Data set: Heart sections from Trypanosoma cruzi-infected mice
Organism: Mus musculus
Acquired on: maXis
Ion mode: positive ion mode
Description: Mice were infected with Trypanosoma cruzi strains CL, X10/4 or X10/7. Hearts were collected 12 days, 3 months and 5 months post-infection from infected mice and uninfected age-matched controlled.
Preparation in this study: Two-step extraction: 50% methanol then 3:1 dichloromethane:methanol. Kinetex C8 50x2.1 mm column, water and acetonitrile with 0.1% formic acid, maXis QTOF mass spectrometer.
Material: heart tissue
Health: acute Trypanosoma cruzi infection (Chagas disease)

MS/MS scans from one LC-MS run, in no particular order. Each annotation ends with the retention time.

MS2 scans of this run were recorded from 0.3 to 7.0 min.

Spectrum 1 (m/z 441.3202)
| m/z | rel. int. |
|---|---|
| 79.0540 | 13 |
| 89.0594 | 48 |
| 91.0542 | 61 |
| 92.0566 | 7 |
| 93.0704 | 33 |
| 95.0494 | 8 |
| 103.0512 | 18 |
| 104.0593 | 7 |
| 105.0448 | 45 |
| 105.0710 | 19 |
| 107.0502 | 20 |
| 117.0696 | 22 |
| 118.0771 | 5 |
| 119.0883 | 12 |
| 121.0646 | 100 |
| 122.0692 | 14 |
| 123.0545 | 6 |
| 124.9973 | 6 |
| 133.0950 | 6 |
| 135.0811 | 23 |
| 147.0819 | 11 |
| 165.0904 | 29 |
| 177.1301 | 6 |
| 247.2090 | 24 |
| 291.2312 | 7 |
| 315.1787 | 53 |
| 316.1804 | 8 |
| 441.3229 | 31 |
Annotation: Composition C25H45O6+; not identified further. This ion alone may not settle the call. Confidence 0.93. Retention time: 3.8 min.
Assigned peaks: 79.0540: C6H7+ | 91.0542: C7H7+ | 93.0704: C7H9+ | 95.0494: C6H7O+ | 105.0710: C8H9+ | 107.0502: C7H7O+ | 117.0696: C9H9+ | 121.0646: C8H9O+ | 135.0811: C9H11O+ | 165.0904: C10H13O2+ | 291.2312: C19H31O2+ | 315.1787: C16H27O6+ | 441.3229: precursor

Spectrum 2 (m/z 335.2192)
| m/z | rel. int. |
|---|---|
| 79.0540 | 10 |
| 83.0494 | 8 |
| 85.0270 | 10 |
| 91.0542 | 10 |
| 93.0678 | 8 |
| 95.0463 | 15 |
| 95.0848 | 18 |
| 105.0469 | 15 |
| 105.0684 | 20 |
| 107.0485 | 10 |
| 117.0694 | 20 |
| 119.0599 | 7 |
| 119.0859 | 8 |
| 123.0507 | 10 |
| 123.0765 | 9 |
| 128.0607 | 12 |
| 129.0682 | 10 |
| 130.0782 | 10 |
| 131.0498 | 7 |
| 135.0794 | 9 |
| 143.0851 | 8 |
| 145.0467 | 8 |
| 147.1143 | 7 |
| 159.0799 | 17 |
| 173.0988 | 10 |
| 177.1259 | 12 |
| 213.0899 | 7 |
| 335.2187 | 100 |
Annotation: Ion C18H32NaO4+, likely [M+Na]+ of C18H32O4; structure open. This ion alone may not settle the call. Confidence 0.91. Retention time: 3.3 min.
Assigned peaks: 79.0540: C6H7+ | 83.0494: C5H7O+ | 91.0542: C7H7+ | 95.0463: C4H8NaO+ | 95.0848: C7H11+ | 107.0485: C7H7O+ | 117.0694: C9H9+ | 119.0859: C9H11+ | 123.0765: C6H12NaO+ | 131.0498: C9H7O+ | 135.0794: C9H11O+ | 143.0851: C11H11+ | 145.0467: C4H10NaO4+ | 159.0799: C11H11O+ | 335.2187: precursor

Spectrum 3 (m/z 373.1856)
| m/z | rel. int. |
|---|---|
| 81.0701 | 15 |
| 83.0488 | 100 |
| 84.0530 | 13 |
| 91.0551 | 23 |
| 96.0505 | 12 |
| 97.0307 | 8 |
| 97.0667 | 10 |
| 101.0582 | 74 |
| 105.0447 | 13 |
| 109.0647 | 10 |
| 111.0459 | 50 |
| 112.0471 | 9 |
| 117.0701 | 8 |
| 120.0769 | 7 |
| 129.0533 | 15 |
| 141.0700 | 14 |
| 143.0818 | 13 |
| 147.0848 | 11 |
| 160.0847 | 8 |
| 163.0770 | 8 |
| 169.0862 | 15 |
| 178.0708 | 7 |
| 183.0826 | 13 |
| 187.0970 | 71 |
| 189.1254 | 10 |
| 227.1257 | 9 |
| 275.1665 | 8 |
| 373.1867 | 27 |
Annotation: Composition C18H29O8+; not identified further. This ion alone may not settle the call. Confidence 0.97. Retention time: 2.8 min.
Assigned peaks: 81.0701: C6H9+ | 83.0488: C5H7O+ | 91.0551: C7H7+ | 101.0582: C5H9O2+ | 109.0647: C7H9O+ | 117.0701: C9H9+ | 129.0533: C6H9O3+ | 141.0700: C11H9+ | 169.0862: C9H13O3+ | 187.0970: C9H15O4+ | 189.1254: C13H17O+ | 227.1257: C12H19O4+ | 373.1867: precursor

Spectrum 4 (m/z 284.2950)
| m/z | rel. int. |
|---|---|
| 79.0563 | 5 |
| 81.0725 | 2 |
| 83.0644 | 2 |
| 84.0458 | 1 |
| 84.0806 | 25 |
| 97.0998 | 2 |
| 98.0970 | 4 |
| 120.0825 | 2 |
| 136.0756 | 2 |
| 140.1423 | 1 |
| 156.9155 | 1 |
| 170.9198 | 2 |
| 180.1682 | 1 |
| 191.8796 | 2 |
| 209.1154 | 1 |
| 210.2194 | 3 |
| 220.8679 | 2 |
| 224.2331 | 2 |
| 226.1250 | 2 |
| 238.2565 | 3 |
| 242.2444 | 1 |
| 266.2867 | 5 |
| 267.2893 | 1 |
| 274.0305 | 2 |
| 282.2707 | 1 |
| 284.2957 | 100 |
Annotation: Composition C18H38NO+; not identified further. Confidence 0.97. Retention time: 4.7 min.
Assigned peaks: 84.0806: C5H10N+ | 97.0998: C7H13+ | 98.0970: C6H12N+ | 140.1423: C9H18N+ | 210.2194: C14H28N+ (loss of C4H10O) | 284.2957: precursor

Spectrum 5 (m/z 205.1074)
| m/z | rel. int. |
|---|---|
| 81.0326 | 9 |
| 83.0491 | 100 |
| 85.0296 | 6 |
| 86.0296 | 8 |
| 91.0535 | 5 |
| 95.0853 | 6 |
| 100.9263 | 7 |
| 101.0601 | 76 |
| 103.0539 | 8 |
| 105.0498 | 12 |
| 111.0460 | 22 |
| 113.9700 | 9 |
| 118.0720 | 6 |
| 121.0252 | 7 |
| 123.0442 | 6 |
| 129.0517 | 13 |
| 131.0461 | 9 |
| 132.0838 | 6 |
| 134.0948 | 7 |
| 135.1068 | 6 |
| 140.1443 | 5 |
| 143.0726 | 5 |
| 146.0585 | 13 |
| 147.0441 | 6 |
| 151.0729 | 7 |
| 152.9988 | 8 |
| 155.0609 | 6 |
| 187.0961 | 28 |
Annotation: Composition C9H17O5+; not identified further. Confidence 0.94. Retention time: 2.5 min.
Assigned peaks: 81.0326: C5H5O+ | 83.0491: C5H7O+ | 85.0296: C4H5O2+ | 91.0535: C7H7+ | 95.0853: C7H11+ | 101.0601: C5H9O2+ | 103.0539: C8H7+ | 123.0442: C7H7O2+ (loss of C2H10O3) | 187.0961: C9H15O4+ (loss of H2O)

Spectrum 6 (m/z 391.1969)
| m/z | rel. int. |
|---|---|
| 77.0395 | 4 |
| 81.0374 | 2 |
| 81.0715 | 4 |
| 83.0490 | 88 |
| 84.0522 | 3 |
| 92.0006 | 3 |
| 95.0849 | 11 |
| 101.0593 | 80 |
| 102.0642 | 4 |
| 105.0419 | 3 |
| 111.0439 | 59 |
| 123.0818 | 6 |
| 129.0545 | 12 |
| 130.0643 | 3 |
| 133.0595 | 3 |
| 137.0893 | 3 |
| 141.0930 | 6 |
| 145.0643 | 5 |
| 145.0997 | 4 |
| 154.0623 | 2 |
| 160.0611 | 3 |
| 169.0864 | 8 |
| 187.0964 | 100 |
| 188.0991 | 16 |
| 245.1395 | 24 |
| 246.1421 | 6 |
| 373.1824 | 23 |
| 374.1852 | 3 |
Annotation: Ion C18H31O9+, likely [M+H]+ of C18H30O9; structure open. Confidence 0.95. Retention time: 2.7 min.
Possible structures for C18H30O9 [M+H]+ (probability): CC(COC(=O)CCCCC(=O)O)OCC(C)OC(=O)CCCCC(=O)O 0.17 | O=C(O)CCCCC(=O)OCCCOCCCOC(=O)CCCCC(=O)O (in silico) 0.06 | CC(COCC(C)OC(=O)CCCCC(=O)O)OC(=O)CCCCC(=O)O (in silico) 0.03 | none of these 0.74
Assigned peaks: 83.0490: C5H7O+ | 95.0849: C7H11+ | 101.0593: C5H9O2+ | 111.0439: C6H7O2+ | 129.0545: C6H9O3+ | 145.0643: C10H9O+ | 169.0864: C9H13O3+ | 187.0964: C9H15O4+ | 245.1395: C12H21O5+ | 373.1824: C18H29O8+ (loss of H2O)

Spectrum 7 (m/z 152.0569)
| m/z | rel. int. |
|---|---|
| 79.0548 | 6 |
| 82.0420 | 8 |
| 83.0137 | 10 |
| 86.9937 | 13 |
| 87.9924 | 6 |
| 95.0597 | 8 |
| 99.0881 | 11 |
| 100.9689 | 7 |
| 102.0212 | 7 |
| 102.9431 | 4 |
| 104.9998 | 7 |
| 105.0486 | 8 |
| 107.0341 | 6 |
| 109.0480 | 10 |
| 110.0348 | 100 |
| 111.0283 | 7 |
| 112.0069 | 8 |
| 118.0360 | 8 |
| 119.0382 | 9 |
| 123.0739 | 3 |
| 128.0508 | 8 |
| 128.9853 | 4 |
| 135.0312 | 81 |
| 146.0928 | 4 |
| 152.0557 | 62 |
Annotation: Composition C5H6N5O+; not identified further. Confidence 0.98. Retention time: 0.8 min.
Assigned peaks: 107.0341: C4H3N4+ (loss of CH3NO) | 110.0348: C4H4N3O+ (loss of CH2N2) | 135.0312: C5H3N4O+ (loss of NH3) | 152.0557: precursor

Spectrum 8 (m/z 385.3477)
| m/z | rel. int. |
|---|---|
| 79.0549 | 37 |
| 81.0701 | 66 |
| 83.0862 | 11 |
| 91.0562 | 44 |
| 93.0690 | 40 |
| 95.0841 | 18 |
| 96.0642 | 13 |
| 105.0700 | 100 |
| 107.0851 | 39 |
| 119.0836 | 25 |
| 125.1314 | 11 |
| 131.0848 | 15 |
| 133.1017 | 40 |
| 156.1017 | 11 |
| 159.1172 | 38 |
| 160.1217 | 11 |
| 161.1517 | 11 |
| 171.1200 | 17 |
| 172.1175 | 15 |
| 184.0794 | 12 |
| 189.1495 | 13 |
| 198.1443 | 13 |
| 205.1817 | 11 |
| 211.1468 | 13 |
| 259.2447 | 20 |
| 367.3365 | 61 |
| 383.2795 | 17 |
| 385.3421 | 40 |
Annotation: Composition C27H45O+; not identified further. Confidence 0.99. Retention time: 4.6 min.
Assigned peaks: 79.0549: C6H7+ | 81.0701: C6H9+ | 83.0862: C6H11+ | 93.0690: C7H9+ | 95.0841: C7H11+ | 105.0700: C8H9+ | 107.0851: C8H11+ | 119.0836: C9H11+ | 125.1314: C9H17+ | 131.0848: C10H11+ | 133.1017: C10H13+ | 159.1172: C12H15+ | 211.1468: C16H19+ | 367.3365: C27H43+ (loss of H2O) | 385.3421: precursor

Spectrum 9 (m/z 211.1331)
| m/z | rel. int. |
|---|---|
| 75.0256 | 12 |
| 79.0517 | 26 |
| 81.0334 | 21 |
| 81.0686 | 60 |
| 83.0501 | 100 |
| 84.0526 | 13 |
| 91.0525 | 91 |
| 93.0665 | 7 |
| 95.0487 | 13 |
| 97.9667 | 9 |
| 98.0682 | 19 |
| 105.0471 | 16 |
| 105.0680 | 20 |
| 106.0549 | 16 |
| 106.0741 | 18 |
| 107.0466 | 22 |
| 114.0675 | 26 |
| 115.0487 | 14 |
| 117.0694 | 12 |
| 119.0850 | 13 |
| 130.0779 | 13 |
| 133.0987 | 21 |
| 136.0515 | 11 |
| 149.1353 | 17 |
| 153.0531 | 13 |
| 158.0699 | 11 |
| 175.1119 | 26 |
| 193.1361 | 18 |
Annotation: Composition C12H19O3+; not identified further. Confidence 0.95. Retention time: 2.9 min.
Assigned peaks: 81.0334: C5H5O+ | 81.0686: C6H9+ | 83.0501: C5H7O+ | 91.0525: C7H7+ | 95.0487: C6H7O+ | 105.0680: C8H9+ | 117.0694: C9H9+ (loss of C3H10O3) | 119.0850: C9H11+ (loss of C3H8O3) | 153.0531: C8H9O3+ (loss of C4H10) | 175.1119: C12H15O+ (loss of 2 H2O)

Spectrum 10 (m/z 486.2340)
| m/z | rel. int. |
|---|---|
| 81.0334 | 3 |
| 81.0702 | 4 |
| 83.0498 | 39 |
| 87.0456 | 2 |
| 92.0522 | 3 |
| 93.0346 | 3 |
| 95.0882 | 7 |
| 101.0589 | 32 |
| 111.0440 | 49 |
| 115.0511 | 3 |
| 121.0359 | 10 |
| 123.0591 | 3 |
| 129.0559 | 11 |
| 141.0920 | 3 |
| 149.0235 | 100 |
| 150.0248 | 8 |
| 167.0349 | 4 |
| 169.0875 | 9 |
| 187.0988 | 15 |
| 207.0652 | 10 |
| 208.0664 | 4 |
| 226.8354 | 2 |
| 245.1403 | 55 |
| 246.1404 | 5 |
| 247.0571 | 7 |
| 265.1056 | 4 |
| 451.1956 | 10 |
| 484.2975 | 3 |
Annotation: Composition C23H36NO10+; not identified further. Confidence 0.99. Retention time: 2.9 min.
Assigned peaks: 83.0498: C5H7O+ | 101.0589: C5H9O2+ | 111.0440: C6H7O2+ | 129.0559: C6H9O3+ | 149.0235: C8H5O3+ | 207.0652: C11H11O4+ | 247.0571: C13H11O5+ | 451.1956: C23H31O9+ (loss of H2O + NH3)

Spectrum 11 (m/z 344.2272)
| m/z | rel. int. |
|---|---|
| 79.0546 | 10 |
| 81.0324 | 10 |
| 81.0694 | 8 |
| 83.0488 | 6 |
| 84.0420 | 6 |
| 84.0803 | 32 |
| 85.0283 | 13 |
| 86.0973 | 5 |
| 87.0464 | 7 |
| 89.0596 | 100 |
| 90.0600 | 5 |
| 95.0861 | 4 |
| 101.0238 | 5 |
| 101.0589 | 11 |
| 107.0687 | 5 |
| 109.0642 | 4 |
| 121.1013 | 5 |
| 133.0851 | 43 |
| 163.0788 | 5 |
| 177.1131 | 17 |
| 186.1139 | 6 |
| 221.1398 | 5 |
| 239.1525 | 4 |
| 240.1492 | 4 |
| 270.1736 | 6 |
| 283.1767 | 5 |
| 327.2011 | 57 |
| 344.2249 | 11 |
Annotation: Composition C14H34NO8+; not identified further. Likely class: Organooxygen compounds. Confidence 1.00. Retention time: 2.4 min.
Assigned peaks: 79.0546: C6H7+ | 81.0324: C5H5O+ | 81.0694: C6H9+ | 83.0488: C5H7O+ | 85.0283: C4H5O2+ | 89.0596: C4H9O2+ | 95.0861: C7H11+ | 101.0238: C4H5O3+ | 101.0589: C5H9O2+ | 107.0687: C4H11O3+ | 121.1013: C9H13+ | 133.0851: C6H13O3+ | 177.1131: C8H17O4+ | 186.1139: C9H16NO3+ | 283.1767: C12H27O7+ (loss of C2H7NO) | 327.2011: C14H31O8+ (loss of NH3) | 344.2249: precursor

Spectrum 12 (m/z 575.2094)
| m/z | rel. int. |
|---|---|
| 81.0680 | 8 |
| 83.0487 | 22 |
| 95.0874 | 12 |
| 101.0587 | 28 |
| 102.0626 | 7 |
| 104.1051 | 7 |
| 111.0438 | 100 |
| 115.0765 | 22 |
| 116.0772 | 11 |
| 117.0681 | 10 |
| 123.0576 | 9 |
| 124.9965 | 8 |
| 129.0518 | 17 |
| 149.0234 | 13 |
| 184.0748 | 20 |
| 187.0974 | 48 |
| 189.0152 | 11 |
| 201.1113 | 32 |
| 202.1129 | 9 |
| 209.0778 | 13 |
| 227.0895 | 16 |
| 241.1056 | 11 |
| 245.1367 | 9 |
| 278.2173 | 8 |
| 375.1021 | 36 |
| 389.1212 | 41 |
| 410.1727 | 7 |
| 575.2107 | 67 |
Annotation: Ion C27H36NaO12+, likely [M+Na]+ of C27H36O12; structure open. Confidence 0.91. Retention time: 3.2 min.
Assigned peaks: 83.0487: C5H7O+ | 101.0587: C5H9O2+ | 111.0438: C6H7O2+ | 115.0765: C6H11O2+ | 129.0518: C4H10NaO3+ | 149.0234: C8H5O3+ | 187.0974: C9H15O4+ | 189.0152: C8H6NaO4+ | 209.0778: C9H14NaO4+ | 375.1021: C17H20NaO8+ | 575.2107: precursor
